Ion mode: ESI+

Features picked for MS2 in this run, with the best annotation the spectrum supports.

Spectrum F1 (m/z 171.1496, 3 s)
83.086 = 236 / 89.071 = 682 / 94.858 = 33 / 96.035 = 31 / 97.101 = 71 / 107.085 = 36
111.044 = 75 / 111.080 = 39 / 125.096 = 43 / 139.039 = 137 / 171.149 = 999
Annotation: Likely formula C9H18N2O ([M+H]+, ion C9H19N2O+). Confidence 0.91.
Chance of each structure for C9H18N2O [M+H]+: 3-Cyclohexyl-1,1-dimethylurea, CN(C)C(=O)NC1CCCCC1 (0.13) | 1-Cyclohexyl-3-ethylurea, CCNC(=O)NC1CCCCC1 (0.05) | other (0.82)
Peaks: m/z 171.149 C9H19N2O+ (precursor) | m/z 125.096 C8H13O+ | m/z 111.080 C7H11O+ | m/z 107.085 C8H11+ | m/z 97.101 C7H13+ | m/z 89.071 C3H9N2O+ | m/z 83.086 C6H11+

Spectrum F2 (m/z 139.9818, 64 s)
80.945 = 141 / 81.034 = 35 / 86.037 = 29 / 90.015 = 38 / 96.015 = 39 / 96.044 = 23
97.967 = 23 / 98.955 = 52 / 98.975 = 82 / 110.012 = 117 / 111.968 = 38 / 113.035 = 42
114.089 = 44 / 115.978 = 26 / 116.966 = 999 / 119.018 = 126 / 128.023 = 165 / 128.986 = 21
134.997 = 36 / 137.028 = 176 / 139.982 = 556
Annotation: Not annotated.

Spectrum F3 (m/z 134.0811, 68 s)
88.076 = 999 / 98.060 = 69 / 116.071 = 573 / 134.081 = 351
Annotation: Likely formula C5H11NO3 ([M+H]+, ion C5H12NO3+). Confidence 0.99.
Chance of each structure for C5H11NO3 [M+H]+: CN(C)C(CO)C(=O)O (0.05) | 2-(ethylamino)-3-hydroxypropanoic acid, CCNC(CO)C(=O)O (0.04) | N-Methylthreonine, CNC(C(=O)O)C(C)O (0.04) | CCC(O)C(N)C(=O)O (0.03) | other (0.84)
Peaks: m/z 134.081 C5H12NO3+ (precursor) | m/z 116.071 C5H10NO2+ | m/z 98.060 C5H8NO+ | m/z 88.076 C4H10NO+

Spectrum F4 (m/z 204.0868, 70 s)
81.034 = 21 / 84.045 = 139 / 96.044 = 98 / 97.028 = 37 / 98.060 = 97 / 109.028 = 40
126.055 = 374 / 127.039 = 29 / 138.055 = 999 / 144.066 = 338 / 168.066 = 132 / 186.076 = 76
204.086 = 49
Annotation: The ion is C8H14NO5+. Confidence 1.00.
Peaks: m/z 204.086 C8H14NO5+ (precursor) | m/z 186.076 C8H12NO4+ | m/z 168.066 C8H10NO3+ | m/z 144.066 C6H10NO3+ | m/z 138.055 C7H8NO2+ | m/z 126.055 C6H8NO2+ | m/z 109.028 C6H5O2+ | m/z 98.060 C5H8NO+ | m/z 96.044 C5H6NO+ | m/z 84.045 C4H6NO+

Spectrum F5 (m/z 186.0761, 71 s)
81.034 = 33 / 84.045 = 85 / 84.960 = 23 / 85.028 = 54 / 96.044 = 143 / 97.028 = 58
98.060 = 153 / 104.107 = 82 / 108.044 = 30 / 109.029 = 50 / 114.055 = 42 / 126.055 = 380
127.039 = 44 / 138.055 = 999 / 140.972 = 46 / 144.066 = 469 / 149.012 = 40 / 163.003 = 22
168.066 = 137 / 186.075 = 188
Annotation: The ion is C8H12NO4+. May be an in-source fragment. Confidence 1.00.
Peaks: m/z 186.075 C8H12NO4+ (precursor) | m/z 168.066 C8H10NO3+ | m/z 144.066 C6H10NO3+ | m/z 138.055 C7H8NO2+ | m/z 127.039 C6H7O3+ | m/z 126.055 C6H8NO2+ | m/z 114.055 C5H8NO2+ | m/z 109.029 C6H5O2+ | m/z 98.060 C5H8NO+ | m/z 97.028 C5H5O2+ | m/z 96.044 C5H6NO+ | m/z 85.028 C4H5O2+ | m/z 84.045 C4H6NO+

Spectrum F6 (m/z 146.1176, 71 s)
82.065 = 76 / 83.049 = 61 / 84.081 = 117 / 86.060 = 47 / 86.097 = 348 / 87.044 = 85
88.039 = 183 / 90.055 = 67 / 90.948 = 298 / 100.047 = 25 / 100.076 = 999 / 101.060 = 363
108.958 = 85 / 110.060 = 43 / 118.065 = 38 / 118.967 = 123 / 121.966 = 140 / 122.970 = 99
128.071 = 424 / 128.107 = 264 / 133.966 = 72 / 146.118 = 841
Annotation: The ion is C7H16NO2+. Confidence 0.98.
Peaks: m/z 146.118 C7H16NO2+ (precursor) | m/z 128.107 C7H14NO+ | m/z 101.060 C5H9O2+ | m/z 100.076 C5H10NO+ | m/z 90.055 C3H8NO2+ | m/z 88.039 C3H6NO2+ | m/z 87.044 C4H7O2+ | m/z 86.097 C5H12N+ | m/z 86.060 C4H8NO+ | m/z 84.081 C5H10N+ | m/z 83.049 C5H7O+ | m/z 82.065 C5H8N+

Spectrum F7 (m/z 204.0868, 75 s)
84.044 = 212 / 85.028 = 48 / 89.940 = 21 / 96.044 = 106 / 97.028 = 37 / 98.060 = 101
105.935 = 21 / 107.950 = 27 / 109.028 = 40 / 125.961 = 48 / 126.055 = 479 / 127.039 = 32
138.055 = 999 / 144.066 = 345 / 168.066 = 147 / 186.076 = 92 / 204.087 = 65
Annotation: The ion is C8H14NO5+. Confidence 1.00.
Peaks: m/z 204.087 C8H14NO5+ (precursor) | m/z 186.076 C8H12NO4+ | m/z 168.066 C8H10NO3+ | m/z 144.066 C6H10NO3+ | m/z 138.055 C7H8NO2+ | m/z 126.055 C6H8NO2+ | m/z 98.060 C5H8NO+ | m/z 96.044 C5H6NO+ | m/z 85.028 C4H5O2+ | m/z 84.044 C4H6NO+

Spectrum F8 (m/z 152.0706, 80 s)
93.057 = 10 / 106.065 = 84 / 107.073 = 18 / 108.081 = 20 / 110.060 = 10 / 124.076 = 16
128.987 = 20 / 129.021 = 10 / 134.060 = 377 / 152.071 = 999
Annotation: The ion is C8H10NO2+. Confidence 1.00.
Chance of each structure for C8H11NO3 [M+H-H2O]+: pyridoxine, Cc1ncc(CO)c(CO)c1O (0.30) | other (0.70)
Peaks: m/z 152.071 C8H10NO2+ (precursor) | m/z 134.060 C8H8NO+ | m/z 124.076 C7H10NO+ | m/z 108.081 C7H10N+ | m/z 106.065 C7H8N+

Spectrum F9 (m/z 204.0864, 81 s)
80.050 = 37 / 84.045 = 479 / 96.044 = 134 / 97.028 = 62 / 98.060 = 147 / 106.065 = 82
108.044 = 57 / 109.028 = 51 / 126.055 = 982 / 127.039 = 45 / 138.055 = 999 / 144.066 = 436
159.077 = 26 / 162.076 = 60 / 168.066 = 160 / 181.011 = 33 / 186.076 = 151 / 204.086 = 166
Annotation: The ion is C8H14NO5+. Confidence 1.00.
Peaks: m/z 204.086 C8H14NO5+ (precursor) | m/z 186.076 C8H12NO4+ | m/z 168.066 C8H10NO3+ | m/z 162.076 C6H12NO4+ | m/z 144.066 C6H10NO3+ | m/z 138.055 C7H8NO2+ | m/z 127.039 C6H7O3+ | m/z 126.055 C6H8NO2+ | m/z 109.028 C6H5O2+ | m/z 108.044 C6H6NO+ | m/z 106.065 C7H8N+ | m/z 98.060 C5H8NO+ | m/z 97.028 C5H5O2+ | m/z 96.044 C5H6NO+ | m/z 84.045 C4H6NO+

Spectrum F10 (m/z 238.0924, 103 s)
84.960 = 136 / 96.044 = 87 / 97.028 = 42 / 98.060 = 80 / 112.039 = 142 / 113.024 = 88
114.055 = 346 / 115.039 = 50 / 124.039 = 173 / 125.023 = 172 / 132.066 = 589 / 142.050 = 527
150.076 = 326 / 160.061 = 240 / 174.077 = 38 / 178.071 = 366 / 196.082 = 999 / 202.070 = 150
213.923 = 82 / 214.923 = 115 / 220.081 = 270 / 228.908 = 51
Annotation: Likely formula C8H15NO7 ([M+H]+, ion C8H16NO7+). Likely class: Carboxylic acids and derivatives. Confidence 0.98.
Chance of each structure for C8H15NO7 [M+H]+: N-acetyl-glucosaminic acid, CC(=O)NC(C(=O)O)C(O)C(O)C(O)CO (0.27) | CC(=O)OC(C(N)C(=O)O)C(O)C(O)CO (in silico) (0.04) | CC(=O)OC(C(O)CO)C(O)C(N)C(=O)O (in silico) (0.04) | other (0.65)
Peaks: m/z 220.081 C8H14NO6+ | m/z 202.070 C8H12NO5+ | m/z 196.082 C6H14NO6+ | m/z 178.071 C6H12NO5+ | m/z 160.061 C6H10NO4+ | m/z 150.076 C5H12NO4+ | m/z 142.050 C6H8NO3+ | m/z 132.066 C5H10NO3+ | m/z 125.023 C6H5O3+ | m/z 124.039 C6H6NO2+ | m/z 115.039 C5H7O3+ | m/z 114.055 C5H8NO2+ | m/z 113.024 C5H5O3+ | m/z 112.039 C5H6NO2+ | m/z 98.060 C5H8NO+ | m/z 97.028 C5H5O2+ | m/z 96.044 C5H6NO+

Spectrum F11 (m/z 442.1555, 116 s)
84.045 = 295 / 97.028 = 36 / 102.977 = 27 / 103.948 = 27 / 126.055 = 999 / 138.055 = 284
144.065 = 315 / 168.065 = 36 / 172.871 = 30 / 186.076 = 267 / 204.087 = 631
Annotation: Likely formula C16H27NO13 ([M+H]+, ion C16H28NO13+). Confidence 0.96.
Chance of each structure for C16H27NO13 [M+H]+: CC(=O)NC1C(OC2C(O)CC(O)(C(=O)O)OC2C(O)CO)OC(CO)C(O)C1O (0.06) | CC(=O)NC1C(OC(C(O)CC(=O)C(=O)O)C(O)C(O)CO)OC(CO)C(O)C1O (0.05) | other (0.89)
Peaks: m/z 204.087 C8H14NO5+ | m/z 186.076 C8H12NO4+ | m/z 144.065 C6H10NO3+ | m/z 138.055 C7H8NO2+ | m/z 126.055 C6H8NO2+ | m/z 84.045 C4H6NO+

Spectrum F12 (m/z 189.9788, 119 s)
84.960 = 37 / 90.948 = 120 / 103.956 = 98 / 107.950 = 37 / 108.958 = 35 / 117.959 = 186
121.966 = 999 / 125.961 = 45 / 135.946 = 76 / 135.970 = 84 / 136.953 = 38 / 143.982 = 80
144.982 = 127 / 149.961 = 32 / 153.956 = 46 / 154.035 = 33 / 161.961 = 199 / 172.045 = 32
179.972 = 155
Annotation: Unassigned.

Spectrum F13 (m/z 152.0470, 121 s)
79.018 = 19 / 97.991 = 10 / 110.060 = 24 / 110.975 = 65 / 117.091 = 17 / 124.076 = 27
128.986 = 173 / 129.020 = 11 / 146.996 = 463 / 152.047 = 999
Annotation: Not annotated.

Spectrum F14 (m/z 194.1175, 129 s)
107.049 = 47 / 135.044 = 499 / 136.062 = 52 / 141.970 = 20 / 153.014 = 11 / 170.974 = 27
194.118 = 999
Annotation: The ion is C11H16NO2+. Confidence 0.99.
Peaks: m/z 194.118 C11H16NO2+ (precursor) | m/z 135.044 C8H7O2+ | m/z 107.049 C7H7O+

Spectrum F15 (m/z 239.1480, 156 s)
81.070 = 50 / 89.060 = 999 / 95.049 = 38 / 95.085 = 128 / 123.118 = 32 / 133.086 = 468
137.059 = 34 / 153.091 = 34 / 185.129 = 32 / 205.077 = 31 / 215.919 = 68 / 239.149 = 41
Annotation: The ion is C10H23O6+. May be an in-source fragment. Confidence 1.00.
Peaks: m/z 239.149 C10H23O6+ (precursor) | m/z 133.086 C6H13O3+ | m/z 95.085 C7H11+ | m/z 89.060 C4H9O2+ | m/z 81.070 C6H9+

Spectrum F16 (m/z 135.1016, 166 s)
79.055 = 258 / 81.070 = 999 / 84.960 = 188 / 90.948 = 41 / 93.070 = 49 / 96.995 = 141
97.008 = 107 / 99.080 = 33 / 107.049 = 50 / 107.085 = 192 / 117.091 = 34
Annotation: Likely formula C6H14O3 ([M+H]+, ion C6H15O3+). Confidence 1.00.
Chance of each structure for C6H14O3 [M+H]+: 1,2,6-Hexanetriol, OCCCCC(O)CO (0.35) | 3-methylpentane-1,2,4-triol, CC(O)C(C)C(O)CO (0.05) | hexane-1,2,4-triol, CCC(O)CC(O)CO (0.05) | Trimethylolpropane, CCC(CO)(CO)CO (0.05) | other (0.50)
Peaks: m/z 81.070 C6H9+

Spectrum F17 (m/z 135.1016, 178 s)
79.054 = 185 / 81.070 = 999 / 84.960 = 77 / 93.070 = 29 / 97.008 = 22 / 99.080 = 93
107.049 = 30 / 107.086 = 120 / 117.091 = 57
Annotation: Likely formula C6H14O3 ([M+H]+, ion C6H15O3+). Confidence 1.00.
Chance of each structure for C6H14O3 [M+H]+: 1,2,6-Hexanetriol, OCCCCC(O)CO (0.35) | 3-methylpentane-1,2,4-triol, CC(O)C(C)C(O)CO (0.05) | hexane-1,2,4-triol, CCC(O)CC(O)CO (0.05) | Trimethylolpropane, CCC(CO)(CO)CO (0.05) | other (0.50)
Peaks: m/z 117.091 C6H13O2+ | m/z 99.080 C6H11O+ | m/z 81.070 C6H9+

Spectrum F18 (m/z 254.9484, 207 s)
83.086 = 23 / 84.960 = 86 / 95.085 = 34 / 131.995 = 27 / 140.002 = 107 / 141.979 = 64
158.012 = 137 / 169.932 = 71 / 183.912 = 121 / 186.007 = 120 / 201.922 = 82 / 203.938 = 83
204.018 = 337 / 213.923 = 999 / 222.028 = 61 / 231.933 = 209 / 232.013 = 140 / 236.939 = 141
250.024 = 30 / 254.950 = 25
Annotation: Unassigned.

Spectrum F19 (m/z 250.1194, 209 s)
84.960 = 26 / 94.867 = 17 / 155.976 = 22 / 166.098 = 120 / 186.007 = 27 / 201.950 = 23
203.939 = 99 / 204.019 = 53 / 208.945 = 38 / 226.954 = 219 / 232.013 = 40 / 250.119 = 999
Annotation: No confident match or formula.

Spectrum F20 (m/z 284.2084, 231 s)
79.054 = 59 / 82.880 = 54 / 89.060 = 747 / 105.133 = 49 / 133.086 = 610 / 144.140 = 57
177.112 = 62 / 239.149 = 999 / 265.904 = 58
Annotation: Likely formula C12H26O6 ([M+NH4]+, ion C12H30NO6+). Confidence 0.94.
Chance of each structure for C12H26O6 [M+NH4]+: 3,6,9,12,15-Pentaoxaheptadecan-1-ol, CCOCCOCCOCCOCCOCCO (0.54) | other (0.46)
Peaks: m/z 239.149 C10H23O6+ | m/z 133.086 C6H13O3+ | m/z 89.060 C4H9O2+ | m/z 79.054 C6H7+
